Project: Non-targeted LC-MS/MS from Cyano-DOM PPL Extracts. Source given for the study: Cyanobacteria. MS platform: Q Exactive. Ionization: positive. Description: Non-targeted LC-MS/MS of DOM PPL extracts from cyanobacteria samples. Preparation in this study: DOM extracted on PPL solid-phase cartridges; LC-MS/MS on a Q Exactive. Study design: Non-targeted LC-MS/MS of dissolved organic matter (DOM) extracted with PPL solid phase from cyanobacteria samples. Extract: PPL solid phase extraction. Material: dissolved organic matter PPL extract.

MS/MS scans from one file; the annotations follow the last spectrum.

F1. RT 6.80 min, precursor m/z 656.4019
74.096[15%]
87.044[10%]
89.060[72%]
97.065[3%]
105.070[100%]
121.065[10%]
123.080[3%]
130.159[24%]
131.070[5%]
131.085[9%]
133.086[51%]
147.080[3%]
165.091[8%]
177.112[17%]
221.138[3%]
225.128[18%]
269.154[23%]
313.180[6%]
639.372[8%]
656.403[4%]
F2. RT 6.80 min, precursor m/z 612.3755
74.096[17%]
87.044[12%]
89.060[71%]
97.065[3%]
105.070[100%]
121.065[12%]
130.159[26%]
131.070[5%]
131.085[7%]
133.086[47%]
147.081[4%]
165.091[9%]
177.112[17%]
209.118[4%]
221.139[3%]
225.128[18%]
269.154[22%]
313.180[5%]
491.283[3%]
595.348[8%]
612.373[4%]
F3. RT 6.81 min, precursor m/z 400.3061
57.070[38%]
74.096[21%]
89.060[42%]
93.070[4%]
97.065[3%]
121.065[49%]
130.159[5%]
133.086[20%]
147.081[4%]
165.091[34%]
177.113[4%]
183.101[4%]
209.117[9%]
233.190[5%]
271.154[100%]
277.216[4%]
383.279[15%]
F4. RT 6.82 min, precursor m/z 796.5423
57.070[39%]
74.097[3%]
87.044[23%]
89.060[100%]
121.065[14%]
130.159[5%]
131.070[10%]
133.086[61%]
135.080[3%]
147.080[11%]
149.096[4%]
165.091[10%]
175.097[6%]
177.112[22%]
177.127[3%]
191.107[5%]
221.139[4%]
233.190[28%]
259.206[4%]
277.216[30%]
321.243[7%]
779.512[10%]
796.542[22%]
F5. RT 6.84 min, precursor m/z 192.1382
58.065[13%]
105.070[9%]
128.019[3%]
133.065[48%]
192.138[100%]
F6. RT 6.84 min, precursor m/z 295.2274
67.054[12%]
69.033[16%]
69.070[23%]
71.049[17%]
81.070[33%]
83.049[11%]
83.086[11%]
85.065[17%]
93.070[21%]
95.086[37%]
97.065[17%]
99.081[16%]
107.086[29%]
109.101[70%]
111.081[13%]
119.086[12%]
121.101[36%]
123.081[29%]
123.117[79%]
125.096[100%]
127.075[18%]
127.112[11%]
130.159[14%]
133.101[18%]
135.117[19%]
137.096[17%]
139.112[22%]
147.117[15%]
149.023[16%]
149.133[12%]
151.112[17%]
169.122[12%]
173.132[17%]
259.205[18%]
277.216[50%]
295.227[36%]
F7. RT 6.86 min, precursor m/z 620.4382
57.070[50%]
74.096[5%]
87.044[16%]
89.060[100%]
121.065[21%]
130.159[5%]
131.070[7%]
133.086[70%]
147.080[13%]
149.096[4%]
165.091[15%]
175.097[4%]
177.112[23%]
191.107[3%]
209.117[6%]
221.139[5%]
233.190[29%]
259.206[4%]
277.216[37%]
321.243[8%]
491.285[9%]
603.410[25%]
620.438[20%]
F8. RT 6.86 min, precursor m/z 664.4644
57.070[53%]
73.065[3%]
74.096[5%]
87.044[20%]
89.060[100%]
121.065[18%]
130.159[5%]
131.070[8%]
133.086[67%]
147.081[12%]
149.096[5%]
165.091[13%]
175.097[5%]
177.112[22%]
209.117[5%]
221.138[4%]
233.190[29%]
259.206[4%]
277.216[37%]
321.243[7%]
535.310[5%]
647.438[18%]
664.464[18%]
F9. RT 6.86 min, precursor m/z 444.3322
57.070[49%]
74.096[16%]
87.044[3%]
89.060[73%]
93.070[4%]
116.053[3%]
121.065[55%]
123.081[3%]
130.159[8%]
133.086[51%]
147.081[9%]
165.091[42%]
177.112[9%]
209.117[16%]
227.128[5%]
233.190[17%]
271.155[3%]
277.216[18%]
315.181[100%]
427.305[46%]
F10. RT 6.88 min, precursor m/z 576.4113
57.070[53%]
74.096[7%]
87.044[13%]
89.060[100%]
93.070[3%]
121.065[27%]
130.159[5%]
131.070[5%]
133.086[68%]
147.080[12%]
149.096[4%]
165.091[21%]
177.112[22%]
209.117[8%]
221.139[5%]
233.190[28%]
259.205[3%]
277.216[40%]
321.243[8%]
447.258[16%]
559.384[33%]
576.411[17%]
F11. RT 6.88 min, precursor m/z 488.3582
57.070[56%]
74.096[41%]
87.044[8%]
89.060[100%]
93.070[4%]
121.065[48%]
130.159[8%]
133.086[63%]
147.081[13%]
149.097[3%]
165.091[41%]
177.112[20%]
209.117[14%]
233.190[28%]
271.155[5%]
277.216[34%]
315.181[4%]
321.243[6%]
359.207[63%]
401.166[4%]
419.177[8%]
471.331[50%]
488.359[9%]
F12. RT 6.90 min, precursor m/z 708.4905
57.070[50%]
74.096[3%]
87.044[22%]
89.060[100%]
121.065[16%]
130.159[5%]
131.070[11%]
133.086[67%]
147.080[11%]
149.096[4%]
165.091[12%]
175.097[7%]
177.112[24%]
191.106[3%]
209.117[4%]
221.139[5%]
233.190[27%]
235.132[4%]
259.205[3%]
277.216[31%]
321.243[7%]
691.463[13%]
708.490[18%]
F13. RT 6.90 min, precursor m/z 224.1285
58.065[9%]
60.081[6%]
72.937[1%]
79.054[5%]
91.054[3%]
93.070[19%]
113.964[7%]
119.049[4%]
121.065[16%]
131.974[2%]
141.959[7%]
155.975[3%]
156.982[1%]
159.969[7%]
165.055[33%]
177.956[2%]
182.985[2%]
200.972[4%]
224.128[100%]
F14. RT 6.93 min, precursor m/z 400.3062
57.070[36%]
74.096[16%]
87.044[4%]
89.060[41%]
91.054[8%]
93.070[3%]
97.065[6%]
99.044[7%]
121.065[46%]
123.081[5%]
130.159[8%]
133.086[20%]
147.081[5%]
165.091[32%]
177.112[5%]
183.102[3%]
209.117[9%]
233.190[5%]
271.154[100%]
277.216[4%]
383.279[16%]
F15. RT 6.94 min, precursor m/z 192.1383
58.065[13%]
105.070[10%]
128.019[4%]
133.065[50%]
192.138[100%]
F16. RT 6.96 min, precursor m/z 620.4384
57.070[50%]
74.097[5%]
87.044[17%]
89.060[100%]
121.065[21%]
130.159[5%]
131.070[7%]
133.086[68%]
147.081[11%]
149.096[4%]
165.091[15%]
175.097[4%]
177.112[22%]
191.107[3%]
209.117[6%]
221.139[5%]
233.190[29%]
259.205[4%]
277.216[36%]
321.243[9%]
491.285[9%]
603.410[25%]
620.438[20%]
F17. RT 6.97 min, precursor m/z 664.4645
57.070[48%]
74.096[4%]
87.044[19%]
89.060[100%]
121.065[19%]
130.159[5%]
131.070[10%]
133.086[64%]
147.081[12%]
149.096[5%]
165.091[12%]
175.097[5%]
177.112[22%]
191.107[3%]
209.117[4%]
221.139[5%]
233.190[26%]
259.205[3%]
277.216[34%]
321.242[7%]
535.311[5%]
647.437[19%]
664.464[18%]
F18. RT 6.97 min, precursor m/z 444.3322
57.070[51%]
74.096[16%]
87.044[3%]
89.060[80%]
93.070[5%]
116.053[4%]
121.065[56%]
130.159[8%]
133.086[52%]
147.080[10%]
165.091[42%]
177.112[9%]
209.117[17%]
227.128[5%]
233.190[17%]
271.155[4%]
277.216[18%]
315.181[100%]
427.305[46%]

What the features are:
F1 (656.4019): The ion is C34H58NO11+.
Peak formulas, by exact mass: m/z 656.403 precursor | m/z 639.372 C34H55O11+ (loss of NH3) | m/z 313.180 C20H25O3+ | m/z 269.154 C18H21O2+ | m/z 225.128 C16H17O+ | m/z 177.112 C8H17O4+ | m/z 165.091 C10H13O2+ | m/z 133.086 C6H13O3+ | m/z 131.085 C10H11+ | m/z 131.070 C6H11O3+ | m/z 121.065 C8H9O+ | m/z 105.070 C8H9+ | m/z 89.060 C4H9O2+ | m/z 87.044 C4H7O2+
F2 (612.3755): Best ion formula, uncertain: C32H54NO10+.
Peak formulas, by exact mass: m/z 612.373 precursor | m/z 595.348 C32H51O10+ (loss of NH3) | m/z 313.180 C20H25O3+ | m/z 269.154 C18H21O2+ | m/z 225.128 C16H17O+ | m/z 177.112 C8H17O4+ | m/z 165.091 C10H13O2+ | m/z 133.086 C6H13O3+ | m/z 131.085 C10H11+ | m/z 131.070 C6H11O3+ | m/z 121.065 C8H9O+ | m/z 105.070 C8H9+ | m/z 89.060 C4H9O2+ | m/z 87.044 C4H7O2+
F3 (400.3061): The ion is C22H42NO5+. Likely class: Benzene and substituted derivatives.
Peak formulas, by exact mass: m/z 383.279 C22H39O5+ (loss of NH3) | m/z 271.154 C14H23O5+ (loss of C8H19N) | m/z 209.117 C12H17O3+ (loss of C10H25NO2) | m/z 165.091 C10H13O2+ | m/z 147.081 C10H11O+ | m/z 121.065 C8H9O+ | m/z 93.070 C7H9+ | m/z 57.070 C4H9+
F4 (796.5423): Likely formula C40H74O14 ([M+NH4]+, ion C40H78NO14+). Likely class: Benzene and substituted derivatives.
Ranked candidates for C40H74O14 [M+NH4]+: Triton X-100.13, CC(C)(C)CC(C)(C)c1ccc(OCCOCCOCCOCCOCCOCCOCCOCCOCCOCCOCCOCCOCCO)cc1 0.48 | CCCCCCCCc1ccc(OCCOCCOCCOCCOCCOCCOCCOCCOCCOCCOCCOCCOCCO)cc1 0.15 | other 0.37
Peak formulas, by exact mass: m/z 796.542 precursor | m/z 779.512 C40H75O14+ (loss of NH3) | m/z 321.243 C20H33O3+ | m/z 277.216 C18H29O2+ | m/z 233.190 C16H25O+ | m/z 191.107 C12H15O2+ | m/z 177.112 C8H17O4+ | m/z 175.097 C8H15O4+ | m/z 165.091 C10H13O2+ | m/z 147.080 C10H11O+ | m/z 133.086 C6H13O3+ | m/z 131.070 C6H11O3+ | m/z 121.065 C8H9O+ | m/z 89.060 C4H9O2+ | m/z 87.044 C4H7O2+ | m/z 57.070 C4H9+
F5 (192.1382): The ion is C12H18NO+.
Ranked candidates for C12H18NO [M]+: (4-acetylphenyl)methyl-trimethylazanium, CC(=O)c1ccc(C[N+](C)(C)C)cc1 0.30 | other 0.70
Peak formulas, by exact mass: m/z 192.138 precursor | m/z 133.065 C9H9O+ (loss of C3H9N) | m/z 105.070 C8H9+ (loss of C4H9NO) | m/z 58.065 C3H8N+ (loss of C9H10O)
F6 (295.2274): The ion is C18H31O3+.
Peak formulas, by exact mass: m/z 295.227 precursor | m/z 277.216 C18H29O2+ (loss of H2O) | m/z 259.205 C18H27O+ (loss of 2 H2O) | m/z 169.122 C10H17O2+ (loss of C8H14O) | m/z 151.112 C10H15O+ (loss of C8H16O2) | m/z 149.133 C11H17+ (loss of C7H14O3) | m/z 147.117 C11H15+ (loss of C7H16O3) | m/z 139.112 C9H15O+ (loss of C9H16O2) | m/z 137.096 C9H13O+ (loss of C9H18O2) | m/z 135.117 C10H15+ (loss of C8H16O3) | m/z 133.101 C10H13+ (loss of C8H18O3) | m/z 127.112 C8H15O+ (loss of C10H16O2) | m/z 127.075 C7H11O2+ (loss of C11H20O) | m/z 125.096 C8H13O+ (loss of C10H18O2) | m/z 123.117 C9H15+ (loss of C9H16O3) | m/z 123.081 C8H11O+ (loss of C10H20O2) | m/z 121.101 C9H13+ (loss of C9H18O3) | m/z 119.086 C9H11+ (loss of C9H20O3) | m/z 111.081 C7H11O+ (loss of C11H20O2) | m/z 109.101 C8H13+ (loss of C10H18O3) | m/z 107.086 C8H11+ (loss of C10H20O3) | m/z 99.081 C6H11O+ (loss of C12H20O2) | m/z 97.065 C6H9O+ (loss of C12H22O2) | m/z 95.086 C7H11+ | m/z 93.070 C7H9+ | m/z 85.065 C5H9O+ | m/z 83.086 C6H11+ | m/z 83.049 C5H7O+ | m/z 81.070 C6H9+ | m/z 71.049 C4H7O+ | m/z 69.070 C5H9+ | m/z 69.033 C4H5O+ | m/z 67.054 C5H7+
F7 (620.4382): The ion is C32H62NO10+.
Peak formulas, by exact mass: m/z 620.438 precursor | m/z 603.410 C32H59O10+ (loss of NH3) | m/z 491.285 C24H43O10+ (loss of C8H19N) | m/z 321.243 C20H33O3+ | m/z 277.216 C18H29O2+ | m/z 233.190 C16H25O+ | m/z 221.139 C10H21O5+ | m/z 209.117 C12H17O3+ | m/z 177.112 C8H17O4+ | m/z 165.091 C10H13O2+ | m/z 149.096 C10H13O+ | m/z 147.080 C10H11O+ | m/z 133.086 C6H13O3+ | m/z 131.070 C6H11O3+ | m/z 121.065 C8H9O+ | m/z 89.060 C4H9O2+ | m/z 87.044 C4H7O2+ | m/z 57.070 C4H9+
F8 (664.4644): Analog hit: Nonoxynol-9 | CCCCCCCCCc1ccc(OCCOCCOCCOCCOCCOCCOCCOCCOCCO)cc1 | [M+NH4]+ | delta +30.0106 | +CH2O. So [M+NH4]+ of C34H62O11. The link is tentative.
Peak formulas, by exact mass: m/z 664.464 precursor | m/z 647.438 C34H63O11+ (loss of NH3) | m/z 321.243 C20H33O3+ | m/z 277.216 C18H29O2+ | m/z 221.138 C10H21O5+ | m/z 209.117 C12H17O3+ | m/z 177.112 C8H17O4+ | m/z 175.097 C8H15O4+ | m/z 165.091 C10H13O2+ | m/z 149.096 C10H13O+ | m/z 147.081 C10H11O+ | m/z 133.086 C6H13O3+ | m/z 131.070 C6H11O3+ | m/z 121.065 C8H9O+ | m/z 89.060 C4H9O2+ | m/z 87.044 C4H7O2+ | m/z 57.070 C4H9+
F9 (444.3322): The ion is C24H46NO6+.
Peak formulas, by exact mass: m/z 427.305 C24H43O6+ (loss of NH3) | m/z 315.181 C16H27O6+ (loss of C8H19N) | m/z 233.190 C16H25O+ | m/z 227.128 C12H19O4+ | m/z 209.117 C12H17O3+ | m/z 165.091 C10H13O2+ | m/z 147.081 C10H11O+ | m/z 121.065 C8H9O+ | m/z 93.070 C7H9+ | m/z 57.070 C4H9+
F10 (576.4113): The ion is C30H58NO9+.
Peak formulas, by exact mass: m/z 576.411 precursor | m/z 559.384 C30H55O9+ (loss of NH3) | m/z 447.258 C22H39O9+ (loss of C8H19N) | m/z 277.216 C18H29O2+ | m/z 233.190 C16H25O+ | m/z 221.139 C10H21O5+ | m/z 209.117 C12H17O3+ | m/z 177.112 C8H17O4+ | m/z 165.091 C10H13O2+ | m/z 147.080 C10H11O+ | m/z 133.086 C6H13O3+ | m/z 131.070 C6H11O3+ | m/z 121.065 C8H9O+ | m/z 89.060 C4H9O2+ | m/z 87.044 C4H7O2+ | m/z 57.070 C4H9+
F11 (488.3582): The ion is C26H50NO7+.
Peak formulas, by exact mass: m/z 488.359 precursor | m/z 471.331 C26H47O7+ (loss of NH3) | m/z 359.207 C18H31O7+ (loss of C8H19N) | m/z 271.155 C14H23O5+ | m/z 233.190 C16H25O+ | m/z 209.117 C12H17O3+ | m/z 165.091 C10H13O2+ | m/z 147.081 C10H11O+ | m/z 121.065 C8H9O+ | m/z 93.070 C7H9+ | m/z 87.044 C4H7O2+ | m/z 57.070 C4H9+
F12 (708.4905): The ion is C36H70NO12+. Likely class: Benzene and substituted derivatives.
Peak formulas, by exact mass: m/z 708.490 precursor | m/z 691.463 C36H67O12+ (loss of NH3) | m/z 321.243 C20H33O3+ | m/z 277.216 C18H29O2+ | m/z 233.190 C16H25O+ | m/z 221.139 C10H21O5+ | m/z 209.117 C12H17O3+ | m/z 177.112 C8H17O4+ | m/z 175.097 C8H15O4+ | m/z 165.091 C10H13O2+ | m/z 147.080 C10H11O+ | m/z 133.086 C6H13O3+ | m/z 131.070 C6H11O3+ | m/z 121.065 C8H9O+ | m/z 89.060 C4H9O2+ | m/z 87.044 C4H7O2+ | m/z 57.070 C4H9+
F13 (224.1285): The ion is C12H18NO3+.
Peak formulas, by exact mass: m/z 224.128 precursor | m/z 165.055 C9H9O3+ (loss of C3H9N) | m/z 121.065 C8H9O+ (loss of C4H9NO2) | m/z 119.049 C8H7O+ (loss of C4H11NO2) | m/z 93.070 C7H9+ (loss of C5H9NO3) | m/z 91.054 C7H7+ (loss of C5H11NO3) | m/z 79.054 C6H7+ (loss of C6H11NO3) | m/z 60.081 C3H10N+ (loss of C9H8O3) | m/z 58.065 C3H8N+ (loss of C9H10O3)
F14 (400.3062): The ion is C22H42NO5+. Likely class: Benzene and substituted derivatives.
Peak formulas, by exact mass: m/z 383.279 C22H39O5+ (loss of NH3) | m/z 271.154 C14H23O5+ (loss of C8H19N) | m/z 209.117 C12H17O3+ (loss of C10H25NO2) | m/z 165.091 C10H13O2+ | m/z 147.081 C10H11O+ | m/z 123.081 C8H11O+ | m/z 121.065 C8H9O+ | m/z 99.044 C5H7O2+ | m/z 97.065 C6H9O+ | m/z 91.054 C7H7+ | m/z 57.070 C4H9+
F15 (192.1383): The ion is C12H18NO+.
Ranked candidates for C12H18NO [M]+: (4-acetylphenyl)methyl-trimethylazanium, CC(=O)c1ccc(C[N+](C)(C)C)cc1 0.30 | other 0.70
Peak formulas, by exact mass: m/z 192.138 precursor | m/z 133.065 C9H9O+ (loss of C3H9N) | m/z 105.070 C8H9+ (loss of C4H9NO) | m/z 58.065 C3H8N+ (loss of C9H10O)
F16 (620.4384): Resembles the [M+NH4]+ spectrum of Nonoxynol-9 (CCCCCCCCCc1ccc(OCCOCCOCCOCCOCCOCCOCCOCCOCCO)cc1, m/z 634.4525); the precursor differs by -CH2. Ion C32H62NO10+, neutral C32H58O10. Suggests one CH2 fewer (demethylated form or lower homolog). The formula is firmer than the structure.
Peak formulas, by exact mass: m/z 620.438 precursor | m/z 603.410 C32H59O10+ (loss of NH3) | m/z 491.285 C24H43O10+ (loss of C8H19N) | m/z 321.243 C20H33O3+ | m/z 277.216 C18H29O2+ | m/z 259.205 C18H27O+ | m/z 233.190 C16H25O+ | m/z 221.139 C10H21O5+ | m/z 209.117 C12H17O3+ | m/z 191.107 C12H15O2+ | m/z 177.112 C8H17O4+ | m/z 175.097 C8H15O4+ | m/z 165.091 C10H13O2+ | m/z 149.096 C10H13O+ | m/z 147.081 C10H11O+ | m/z 133.086 C6H13O3+ | m/z 131.070 C6H11O3+ | m/z 121.065 C8H9O+ | m/z 89.060 C4H9O2+ | m/z 87.044 C4H7O2+ | m/z 57.070 C4H9+
F17 (664.4645): The ion is C34H66NO11+. Likely class: Benzene and substituted derivatives.
Peak formulas, by exact mass: m/z 664.464 precursor | m/z 647.437 C34H63O11+ (loss of NH3) | m/z 535.311 C26H47O11+ (loss of C8H19N) | m/z 321.242 C20H33O3+ | m/z 277.216 C18H29O2+ | m/z 233.190 C16H25O+ | m/z 221.139 C10H21O5+ | m/z 209.117 C12H17O3+ | m/z 177.112 C8H17O4+ | m/z 175.097 C8H15O4+ | m/z 165.091 C10H13O2+ | m/z 149.096 C10H13O+ | m/z 147.081 C10H11O+ | m/z 133.086 C6H13O3+ | m/z 131.070 C6H11O3+ | m/z 121.065 C8H9O+ | m/z 89.060 C4H9O2+ | m/z 87.044 C4H7O2+ | m/z 57.070 C4H9+
F18 (444.3322): The ion is C24H46NO6+. Likely class: Benzene and substituted derivatives.
Peak formulas, by exact mass: m/z 427.305 C24H43O6+ (loss of NH3) | m/z 315.181 C16H27O6+ (loss of C8H19N) | m/z 233.190 C16H25O+ | m/z 227.128 C12H19O4+ | m/z 209.117 C12H17O3+ | m/z 165.091 C10H13O2+ | m/z 147.080 C10H11O+ | m/z 121.065 C8H9O+ | m/z 93.070 C7H9+ | m/z 57.070 C4H9+
